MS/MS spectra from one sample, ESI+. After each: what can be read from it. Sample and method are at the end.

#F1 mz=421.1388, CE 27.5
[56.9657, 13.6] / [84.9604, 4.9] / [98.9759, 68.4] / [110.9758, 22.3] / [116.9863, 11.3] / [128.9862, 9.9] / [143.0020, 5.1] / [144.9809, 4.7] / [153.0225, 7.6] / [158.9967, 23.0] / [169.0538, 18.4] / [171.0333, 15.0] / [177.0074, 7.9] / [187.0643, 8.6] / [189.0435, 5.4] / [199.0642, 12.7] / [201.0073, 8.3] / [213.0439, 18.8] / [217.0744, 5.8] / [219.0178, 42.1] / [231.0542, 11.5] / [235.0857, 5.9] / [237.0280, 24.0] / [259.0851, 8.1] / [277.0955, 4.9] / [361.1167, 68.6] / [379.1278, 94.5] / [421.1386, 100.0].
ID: No confident match or formula.

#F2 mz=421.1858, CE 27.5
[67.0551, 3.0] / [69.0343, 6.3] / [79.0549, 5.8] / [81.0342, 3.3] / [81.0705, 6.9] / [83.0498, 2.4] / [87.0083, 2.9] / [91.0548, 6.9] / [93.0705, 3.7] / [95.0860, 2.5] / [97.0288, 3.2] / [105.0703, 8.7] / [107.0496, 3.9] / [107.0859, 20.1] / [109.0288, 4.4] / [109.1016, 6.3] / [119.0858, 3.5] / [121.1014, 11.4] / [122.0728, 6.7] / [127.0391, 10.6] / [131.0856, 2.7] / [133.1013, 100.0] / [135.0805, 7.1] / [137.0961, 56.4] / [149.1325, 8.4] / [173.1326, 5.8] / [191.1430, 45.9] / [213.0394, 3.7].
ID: The ion is C22H29O8+. Estimated probability 0.93.
Assigned peaks: 191.1430 = C13H19O+; 173.1326 = C13H17+; 149.1325 = C11H17+; 137.0961 = C9H13O+; 135.0805 = C9H11O+; 133.1013 = C10H13+; 127.0391 = C6H7O3+; 121.1014 = C9H13+; 109.1016 = C8H13+; 109.0288 = C6H5O2+; 107.0859 = C8H11+; 105.0703 = C8H9+; 91.0548 = C7H7+; 81.0705 = C6H9+; 79.0549 = C6H7+; 69.0343 = C4H5O+

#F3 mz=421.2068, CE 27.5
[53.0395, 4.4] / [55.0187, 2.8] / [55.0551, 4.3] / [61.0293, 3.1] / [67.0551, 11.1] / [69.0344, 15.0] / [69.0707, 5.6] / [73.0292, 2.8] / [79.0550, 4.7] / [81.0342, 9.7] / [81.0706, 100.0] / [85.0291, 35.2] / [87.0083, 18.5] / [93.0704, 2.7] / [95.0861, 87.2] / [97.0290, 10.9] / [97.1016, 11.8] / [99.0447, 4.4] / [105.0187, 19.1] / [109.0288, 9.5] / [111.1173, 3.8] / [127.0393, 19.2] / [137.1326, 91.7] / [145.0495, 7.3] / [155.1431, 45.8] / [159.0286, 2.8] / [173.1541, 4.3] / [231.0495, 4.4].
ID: Ion C19H33O10+, likely [M+H]+ of C19H32O10; structure open. Estimated probability 0.93.
Assigned peaks: 231.0495 = C9H11O7+; 173.1541 = C10H21O2+; 155.1431 = C10H19O+; 145.0495 = C6H9O4+; 137.1326 = C10H17+; 127.0393 = C6H7O3+; 109.0288 = C6H5O2+; 105.0187 = C3H5O4+; 99.0447 = C5H7O2+; 97.1016 = C7H13+; 97.0290 = C5H5O2+; 95.0861 = C7H11+; 87.0083 = C3H3O3+; 85.0291 = C4H5O2+; 81.0706 = C6H9+; 81.0342 = C5H5O+; 79.0550 = C6H7+; 69.0707 = C5H9+; 69.0344 = C4H5O+; 67.0551 = C5H7+; 55.0551 = C4H7+; 53.0395 = C4H5+

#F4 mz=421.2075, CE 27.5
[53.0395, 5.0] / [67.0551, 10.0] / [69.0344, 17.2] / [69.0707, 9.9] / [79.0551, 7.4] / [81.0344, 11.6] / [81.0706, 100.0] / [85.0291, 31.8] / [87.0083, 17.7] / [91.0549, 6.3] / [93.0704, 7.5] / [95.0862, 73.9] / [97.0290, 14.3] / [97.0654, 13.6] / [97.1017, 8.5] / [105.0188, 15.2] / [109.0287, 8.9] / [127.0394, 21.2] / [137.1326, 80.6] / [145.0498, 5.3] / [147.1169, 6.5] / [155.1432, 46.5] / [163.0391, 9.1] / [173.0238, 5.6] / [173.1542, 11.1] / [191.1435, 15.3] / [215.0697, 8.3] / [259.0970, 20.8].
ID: Ion C19H33O10+, likely [M+H]+ of C19H32O10; structure open. Estimated probability 0.92.
Assigned peaks: 191.1435 = C13H19O+; 173.1542 = C10H21O2+; 163.0391 = C9H7O3+; 155.1432 = C10H19O+; 147.1169 = C11H15+; 145.0498 = C6H9O4+; 137.1326 = C10H17+; 127.0394 = C6H7O3+; 109.0287 = C6H5O2+; 105.0188 = C3H5O4+; 97.1017 = C7H13+; 97.0654 = C6H9O+; 97.0290 = C5H5O2+; 95.0862 = C7H11+; 93.0704 = C7H9+; 91.0549 = C7H7+; 87.0083 = C3H3O3+; 85.0291 = C4H5O2+; 81.0706 = C6H9+; 81.0344 = C5H5O+; 79.0551 = C6H7+; 69.0707 = C5H9+; 69.0344 = C4H5O+; 67.0551 = C5H7+; 53.0395 = C4H5+

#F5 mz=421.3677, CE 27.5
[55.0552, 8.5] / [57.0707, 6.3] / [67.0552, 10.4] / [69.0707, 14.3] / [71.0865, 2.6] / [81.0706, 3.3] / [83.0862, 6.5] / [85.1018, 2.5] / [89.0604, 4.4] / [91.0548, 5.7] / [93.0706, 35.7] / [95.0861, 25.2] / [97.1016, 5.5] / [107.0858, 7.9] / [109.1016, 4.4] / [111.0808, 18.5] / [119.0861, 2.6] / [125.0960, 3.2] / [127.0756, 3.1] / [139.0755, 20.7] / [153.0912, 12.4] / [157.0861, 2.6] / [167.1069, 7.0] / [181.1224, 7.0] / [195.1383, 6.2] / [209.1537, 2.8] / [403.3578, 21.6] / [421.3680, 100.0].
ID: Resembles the [M+H]+ spectrum of tCFA15 (CC1=C(CCCCCCCCCCCCCCCO)C(C)(C)CCC1=O, m/z 365.3414); the precursor differs by +C3H4O. That gives C27H48O3 ([M+H]+). Treat the relationship as a lead only.
Assigned peaks: 421.3680 = C27H49O3+ precursor; 403.3578 = C27H47O2+; 195.1383 = C12H19O2+; 181.1224 = C11H17O2+; 167.1069 = C10H15O2+; 153.0912 = C9H13O2+; 139.0755 = C8H11O2+; 125.0960 = C8H13O+; 119.0861 = C9H11+; 111.0808 = C7H11O+; 109.1016 = C8H13+; 107.0858 = C8H11+; 97.1016 = C7H13+; 95.0861 = C7H11+; 93.0706 = C7H9+; 91.0548 = C7H7+; 85.1018 = C6H13+; 83.0862 = C6H11+; 81.0706 = C6H9+; 71.0865 = C5H11+; 69.0707 = C5H9+; 67.0552 = C5H7+; 57.0707 = C4H9+; 55.0552 = C4H7+

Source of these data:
Source given for the study: Forsythia viridissima
Acquired on: Q Exactive
Title: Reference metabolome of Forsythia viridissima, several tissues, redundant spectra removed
